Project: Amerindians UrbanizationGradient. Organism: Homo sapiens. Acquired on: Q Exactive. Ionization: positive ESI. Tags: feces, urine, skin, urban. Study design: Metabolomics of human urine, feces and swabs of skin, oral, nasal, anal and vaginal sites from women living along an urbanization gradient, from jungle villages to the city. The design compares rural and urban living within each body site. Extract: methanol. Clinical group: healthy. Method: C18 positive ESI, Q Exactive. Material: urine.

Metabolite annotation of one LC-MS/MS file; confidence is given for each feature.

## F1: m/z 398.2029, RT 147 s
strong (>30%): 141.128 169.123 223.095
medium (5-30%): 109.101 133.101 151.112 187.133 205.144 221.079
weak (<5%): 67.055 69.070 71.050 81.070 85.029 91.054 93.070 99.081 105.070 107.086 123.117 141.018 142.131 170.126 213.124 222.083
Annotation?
Ion C16H32NO10+, likely [M+NH4]+ of C16H28O10; structure open. Estimated probability 0.98.
Assigned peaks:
- 205.144 = C10H21O4+
- 187.133 = C10H19O3+
- 169.123 = C10H17O2+
- 151.112 = C10H15O+
- 141.128 = C9H17O+
- 141.018 = C6H5O4+
- 133.101 = C10H13+
- 109.101 = C8H13+

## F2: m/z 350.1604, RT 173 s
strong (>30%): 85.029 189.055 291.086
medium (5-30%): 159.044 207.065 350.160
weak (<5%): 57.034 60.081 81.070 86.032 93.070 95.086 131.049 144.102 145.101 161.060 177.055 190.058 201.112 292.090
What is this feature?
Composition C18H24NO6+; not identified further. Estimated probability 0.92.
Assigned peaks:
- 350.160 = C18H24NO6+ precursor
- 291.086 = C15H15O6+ loss of C3H9N
- 207.065 = C11H11O4+
- 189.055 = C11H9O3+
- 159.044 = C10H7O2+
- 85.029 = C4H5O2+

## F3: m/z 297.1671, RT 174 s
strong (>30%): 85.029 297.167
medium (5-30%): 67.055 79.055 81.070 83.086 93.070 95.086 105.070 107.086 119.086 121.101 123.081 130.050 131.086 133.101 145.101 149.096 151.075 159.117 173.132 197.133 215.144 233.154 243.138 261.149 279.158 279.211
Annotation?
Ion C14H26NaO5+, likely [M+Na]+ of C14H26O5; structure open. Another ion of the same compound would help confirm this. Estimated probability 0.91.
Assigned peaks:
- 297.167 = C14H26NaO5+ precursor
- 279.158 = C14H24NaO4+ loss of H2O
- 173.132 = C13H17+
- 159.117 = C12H15+
- 151.075 = C9H11O2+
- 149.096 = C10H13O+
- 145.101 = C11H13+
- 133.101 = C10H13+
- 131.086 = C10H11+
- 123.081 = C8H11O+
- 121.101 = C9H13+
- 119.086 = C9H11+
- 107.086 = C8H11+
- 105.070 = C8H9+
- 95.086 = C7H11+
- 93.070 = C7H9+
- 85.029 = C4H5O2+
- 83.086 = C6H11+
- 81.070 = C6H9+
- 79.055 = C6H7+
- 67.055 = C5H7+
